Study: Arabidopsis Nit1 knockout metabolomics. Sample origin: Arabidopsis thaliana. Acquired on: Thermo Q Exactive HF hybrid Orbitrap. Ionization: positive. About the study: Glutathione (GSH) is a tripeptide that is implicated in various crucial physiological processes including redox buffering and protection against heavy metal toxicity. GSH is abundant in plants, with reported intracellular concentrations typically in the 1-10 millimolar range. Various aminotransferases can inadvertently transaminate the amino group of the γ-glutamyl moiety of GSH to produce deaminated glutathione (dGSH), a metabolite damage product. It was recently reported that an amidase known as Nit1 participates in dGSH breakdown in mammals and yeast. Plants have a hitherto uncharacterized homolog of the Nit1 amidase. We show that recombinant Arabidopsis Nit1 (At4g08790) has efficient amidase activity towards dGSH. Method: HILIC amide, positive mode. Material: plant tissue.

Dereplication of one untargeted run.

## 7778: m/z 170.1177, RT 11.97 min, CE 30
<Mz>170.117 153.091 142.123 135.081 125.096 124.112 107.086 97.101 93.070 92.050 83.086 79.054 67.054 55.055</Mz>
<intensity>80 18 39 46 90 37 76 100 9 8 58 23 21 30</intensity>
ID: Composition C9H16NO2+; not identified further. Confidence 1.00.
Fragment ions: 55.055 C4H7+; 67.054 C5H7+; 79.054 C6H7+ loss of C3H9NO2; 83.086 C6H11+ loss of C3H5NO2; 92.050 C6H6N+ loss of C3H10O2; 93.070 C7H9+ loss of C2H7NO2; 97.101 C7H13+ loss of C2H3NO2; 107.086 C8H11+ loss of CH5NO2; 124.112 C8H14N+ loss of CH2O2; 125.096 C8H13O+ loss of CH3NO; 135.081 C9H11O+ loss of H2O + NH3; 142.123 C8H16NO+ loss of CO; 153.091 C9H13O2+ loss of NH3; 170.117 C9H16NO2+ precursor

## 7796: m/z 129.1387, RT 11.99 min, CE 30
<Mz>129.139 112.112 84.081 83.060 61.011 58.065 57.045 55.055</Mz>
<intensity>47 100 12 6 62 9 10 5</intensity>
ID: Composition C7H17N2+; not identified further. Likely class: Organonitrogen compounds. Possibly formed in the source. Confidence 1.00.
Fragment ions: 55.055 C4H7+ loss of C3H10N2; 57.045 C2H5N2+ loss of C5H12; 58.065 C3H8N+ loss of C4H9N; 84.081 C5H10N+ loss of C2H7N; 112.112 C7H14N+ loss of NH3; 129.139 C7H17N2+ precursor

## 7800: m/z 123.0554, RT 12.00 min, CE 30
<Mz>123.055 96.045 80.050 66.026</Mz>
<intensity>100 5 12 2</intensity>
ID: Likely formula C6H6N2O ([M+H]+, ion C6H7N2O+). Confidence 0.94.
Fragment ions: 80.050 C5H6N+ loss of HNCO; 96.045 C5H6NO+ loss of HCN; 123.055 C6H7N2O+ precursor
Candidates for C6H6N2O [M+H]+, with the chance of each: Nicotinamide, NC(=O)c1cccnc1 48%; Isonicotinamide, NC(=O)c1ccncc1 19%; not listed 33%

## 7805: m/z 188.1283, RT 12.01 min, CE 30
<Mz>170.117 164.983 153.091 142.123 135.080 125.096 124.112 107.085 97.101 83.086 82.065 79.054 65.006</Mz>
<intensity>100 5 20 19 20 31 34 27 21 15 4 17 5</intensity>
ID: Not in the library, but it fragments like Azelaic acid (O=C(O)CCCCCCCC(=O)O) offset by -0.9840 = +HN -O. 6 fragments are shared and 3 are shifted. That gives C9H17NO3 ([M+H]+). Treat the relationship as a lead only.
Fragment ions: 79.054 C6H7+; 82.065 C5H8N+; 83.086 C6H11+; 97.101 C7H13+ loss of C2H5NO3; 107.085 C8H11+ loss of CH7NO3; 124.112 C8H14N+ loss of CH2O2 + H2O; 125.096 C8H13O+ loss of CH5NO2; 135.080 C9H11O+ loss of 2 H2O + NH3; 142.123 C8H16NO+ loss of CH2O2; 153.091 C9H13O2+ loss of H2O + NH3; 170.117 C9H16NO2+ loss of H2O

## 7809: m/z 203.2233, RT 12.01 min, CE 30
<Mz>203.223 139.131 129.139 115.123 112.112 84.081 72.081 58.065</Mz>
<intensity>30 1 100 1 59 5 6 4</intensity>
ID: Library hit: Spermine; C10H26N4; [M+H]+; NCCCNCCCCNCCCN.
Fragment ions: 58.065 C3H8N+; 72.081 C4H10N+; 84.081 C5H10N+; 129.139 C7H17N2+ (*CCCCNCCCN); 203.223 C10H27N4+ precursor

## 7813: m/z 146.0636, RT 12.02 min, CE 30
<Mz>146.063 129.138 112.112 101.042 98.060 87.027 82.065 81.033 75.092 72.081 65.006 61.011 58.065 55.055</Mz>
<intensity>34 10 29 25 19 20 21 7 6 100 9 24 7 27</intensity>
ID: Composition C6H12NOS+; not identified further. Likely class: Sulfoxides. Confidence 1.00.
Fragment ions: 55.055 C4H7+ loss of C2H5NOS; 58.065 C3H8N+ loss of C3H4OS; 61.011 C2H5S+ loss of C4H7NO; 65.006 CH5OS+ loss of C5H7N; 72.081 C4H10N+ loss of C2H2OS; 81.033 C5H5O+ loss of CH7NS; 82.065 C5H8N+ loss of CH4OS; 87.027 C4H7S+ loss of C2H5NO; 98.060 C5H8NO+ loss of CH4S; 101.042 C5H9S+ loss of CH3NO; 146.063 C6H12NOS+ precursor

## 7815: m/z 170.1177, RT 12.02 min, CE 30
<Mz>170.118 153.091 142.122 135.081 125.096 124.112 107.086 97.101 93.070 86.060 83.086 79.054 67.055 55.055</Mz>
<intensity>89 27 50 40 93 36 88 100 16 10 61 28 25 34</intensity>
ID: Composition C9H16NO2+; not identified further. Confidence 1.00.
Fragment ions: 55.055 C4H7+; 67.055 C5H7+; 79.054 C6H7+ loss of C3H9NO2; 83.086 C6H11+ loss of C3H5NO2; 86.060 C4H8NO+ loss of C5H8O; 93.070 C7H9+ loss of C2H7NO2; 97.101 C7H13+ loss of C2H3NO2; 107.086 C8H11+ loss of CH5NO2; 124.112 C8H14N+ loss of CH2O2; 125.096 C8H13O+ loss of CH3NO; 135.081 C9H11O+ loss of H2O + NH3; 142.122 C8H16NO+ loss of CO; 153.091 C9H13O2+ loss of NH3; 170.118 C9H16NO2+ precursor

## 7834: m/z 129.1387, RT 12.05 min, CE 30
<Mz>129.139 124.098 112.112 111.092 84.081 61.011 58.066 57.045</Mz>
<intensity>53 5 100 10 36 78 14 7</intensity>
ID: Composition C7H17N2+; not identified further. Possibly formed in the source. Confidence 1.00.
Fragment ions: 57.045 C2H5N2+ loss of C5H12; 58.066 C3H8N+ loss of C4H9N; 84.081 C5H10N+ loss of C2H7N; 112.112 C7H14N+ loss of NH3; 129.139 C7H17N2+ precursor

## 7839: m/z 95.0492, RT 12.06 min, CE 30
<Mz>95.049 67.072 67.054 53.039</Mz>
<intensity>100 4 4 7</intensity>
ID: Composition C6H7O+; not identified further. Possibly formed in the source. Confidence 0.98.
Fragment ions: 53.039 C4H5+ loss of C2H2O; 67.054 C5H7+ loss of CO; 95.049 C6H7O+ precursor

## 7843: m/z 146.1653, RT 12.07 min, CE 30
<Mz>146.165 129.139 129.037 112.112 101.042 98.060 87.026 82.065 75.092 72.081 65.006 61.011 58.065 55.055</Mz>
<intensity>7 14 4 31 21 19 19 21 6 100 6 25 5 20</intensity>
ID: C7H19N3, seen as [M+H]+. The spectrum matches spermidine, NCCCCNCCCN (MSI level 2).
Fragment ions: 55.055 C4H7+ loss of C3H13N3; 58.065 C3H8N+ loss of C4H12N2; 72.081 C4H10N+ (*CCCCN); 75.092 C3H11N2+ loss of C4H9N; 129.139 C7H17N2+ loss of NH3; 146.165 C7H20N3+ precursor

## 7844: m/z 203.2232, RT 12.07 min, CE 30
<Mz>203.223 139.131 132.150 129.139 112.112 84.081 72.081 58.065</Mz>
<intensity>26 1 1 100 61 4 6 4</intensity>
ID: [M+H]+, C10H26N4, NCCCNCCCCNCCCN, Spermine [level 2] Isomers are not excluded.
Fragment ions: 58.065 C3H8N+; 72.081 C4H10N+; 84.081 C5H10N+; 129.139 C7H17N2+ (*CCCCNCCCN); 203.223 C10H27N4+ precursor

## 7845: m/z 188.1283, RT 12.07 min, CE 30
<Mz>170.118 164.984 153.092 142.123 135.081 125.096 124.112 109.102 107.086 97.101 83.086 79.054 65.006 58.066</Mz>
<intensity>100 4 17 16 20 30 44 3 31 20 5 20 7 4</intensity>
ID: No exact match. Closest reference: Azelaic acid, O=C(O)CCCCCCCC(=O)O ([M+H]+ 189.1121), shifted by -0.9840 (+HN -O). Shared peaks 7, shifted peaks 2. Formula C9H17NO3, [M+H]+. Treat the relationship as a lead only.
Fragment ions: 79.054 C6H7+; 83.086 C6H11+; 97.101 C7H13+ loss of C2H5NO3; 107.086 C8H11+ loss of CH7NO3; 109.102 C8H13+ loss of CH5NO3; 124.112 C8H14N+ loss of CH2O2 + H2O; 125.096 C8H13O+ loss of CH5NO2; 135.081 C9H11O+ loss of 2 H2O + NH3; 142.123 C8H16NO+ loss of CH2O2; 153.092 C9H13O2+ loss of H2O + NH3; 170.118 C9H16NO2+ loss of H2O

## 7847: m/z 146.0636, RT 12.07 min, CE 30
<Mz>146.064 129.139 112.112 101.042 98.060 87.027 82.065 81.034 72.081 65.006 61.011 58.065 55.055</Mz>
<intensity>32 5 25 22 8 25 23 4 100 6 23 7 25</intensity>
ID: Composition C6H12NOS+; not identified further. Likely class: Sulfoxides. Confidence 1.00.
Fragment ions: 55.055 C4H7+ loss of C2H5NOS; 58.065 C3H8N+ loss of C3H4OS; 61.011 C2H5S+ loss of C4H7NO; 65.006 CH5OS+ loss of C5H7N; 72.081 C4H10N+ loss of C2H2OS; 81.034 C5H5O+ loss of CH7NS; 82.065 C5H8N+ loss of CH4OS; 87.027 C4H7S+ loss of C2H5NO; 98.060 C5H8NO+ loss of CH4S; 101.042 C5H9S+ loss of CH3NO; 146.064 C6H12NOS+ precursor

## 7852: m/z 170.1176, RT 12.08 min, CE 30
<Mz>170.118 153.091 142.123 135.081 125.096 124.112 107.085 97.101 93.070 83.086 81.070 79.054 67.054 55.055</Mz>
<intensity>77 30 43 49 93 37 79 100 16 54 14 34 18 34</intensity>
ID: Composition C9H16NO2+; not identified further. Confidence 1.00.
Fragment ions: 55.055 C4H7+; 67.054 C5H7+; 79.054 C6H7+ loss of C3H9NO2; 81.070 C6H9+ loss of C3H7NO2; 83.086 C6H11+ loss of C3H5NO2; 93.070 C7H9+ loss of C2H7NO2; 97.101 C7H13+ loss of C2H3NO2; 107.085 C8H11+ loss of CH5NO2; 124.112 C8H14N+ loss of CH2O2; 125.096 C8H13O+ loss of CH3NO; 135.081 C9H11O+ loss of H2O + NH3; 142.123 C8H16NO+ loss of CO; 153.091 C9H13O2+ loss of NH3; 170.118 C9H16NO2+ precursor

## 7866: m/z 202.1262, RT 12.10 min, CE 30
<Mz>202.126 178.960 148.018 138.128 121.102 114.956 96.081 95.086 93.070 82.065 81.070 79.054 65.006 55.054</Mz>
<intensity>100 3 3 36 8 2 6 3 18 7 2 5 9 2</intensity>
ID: Formula C10H19NOS, ion [M+H]+. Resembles 9-methanesulfinylnonanenitrile (C(C#N)CCCCCCCS(C)=O) but not peak for peak; possibly an isomer.
Fragment ions: 79.054 C6H7+; 81.070 C6H9+; 82.065 C5H8N+; 93.070 C7H9+; 95.086 C7H11+; 96.081 C6H10N+; 121.102 C9H13+ loss of CH7NOS; 138.128 C9H16N+ loss of CH4OS; 202.126 C10H20NOS+ precursor

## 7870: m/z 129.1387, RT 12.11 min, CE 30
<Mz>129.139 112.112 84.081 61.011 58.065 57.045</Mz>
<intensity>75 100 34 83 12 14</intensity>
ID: Composition C7H17N2+; not identified further. Possibly formed in the source. Confidence 1.00.
Fragment ions: 57.045 C2H5N2+ loss of C5H12; 58.065 C3H8N+ loss of C4H9N; 84.081 C5H10N+ loss of C2H7N; 112.112 C7H14N+ loss of NH3; 129.139 C7H17N2+ precursor

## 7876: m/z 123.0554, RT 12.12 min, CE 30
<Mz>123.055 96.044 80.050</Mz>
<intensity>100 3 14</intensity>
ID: C6H6N2O, seen as [M+H]+; assigned to Nicotinamide, NC(=O)c1cccnc1. Confidence 0.91.
Fragment ions: 80.050 C5H6N+ loss of HNCO; 96.044 C5H6NO+ loss of HCN; 123.055 C6H7N2O+ precursor
Candidates for C6H6N2O [M+H]+, with the chance of each: Nicotinamide, NC(=O)c1cccnc1 91%; not listed 9%

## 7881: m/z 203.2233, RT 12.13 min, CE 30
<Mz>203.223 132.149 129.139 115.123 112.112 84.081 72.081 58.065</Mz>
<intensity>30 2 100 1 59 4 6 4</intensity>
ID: Neutral formula C10H26N4 ([M+H]+); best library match Spermine, SMILES NCCCNCCCCNCCCN.
Fragment ions: 58.065 C3H8N+; 72.081 C4H10N+; 84.081 C5H10N+; 129.139 C7H17N2+ (*CCCCNCCCN); 203.223 C10H27N4+ precursor

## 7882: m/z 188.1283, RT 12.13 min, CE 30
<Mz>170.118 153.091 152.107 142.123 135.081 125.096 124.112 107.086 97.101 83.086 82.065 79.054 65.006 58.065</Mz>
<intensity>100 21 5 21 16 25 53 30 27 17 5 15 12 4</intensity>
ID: Level 3: related to the [M+H]+ ion of Azelaic acid, O=C(O)CCCCCCCC(=O)O, with +HN -O (-0.9840 Da). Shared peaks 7, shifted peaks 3. That gives C9H17NO3 ([M+H]+). The scaffold is a hypothesis.
Fragment ions: 79.054 C6H7+; 82.065 C5H8N+; 83.086 C6H11+; 97.101 C7H13+ loss of C2H5NO3; 107.086 C8H11+ loss of CH7NO3; 124.112 C8H14N+ loss of CH2O2 + H2O; 125.096 C8H13O+ loss of CH5NO2; 135.081 C9H11O+ loss of 2 H2O + NH3; 142.123 C8H16NO+ loss of CH2O2; 152.107 C9H14NO+ loss of 2 H2O; 153.091 C9H13O2+ loss of H2O + NH3; 170.118 C9H16NO2+ loss of H2O

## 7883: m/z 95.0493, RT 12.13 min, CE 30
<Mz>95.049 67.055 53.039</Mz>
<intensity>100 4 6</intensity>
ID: Composition C6H7O+; not identified further. Possibly formed in the source. Confidence 1.00.
Fragment ions: 53.039 C4H5+ loss of C2H2O; 67.055 C5H7+ loss of CO; 95.049 C6H7O+ precursor
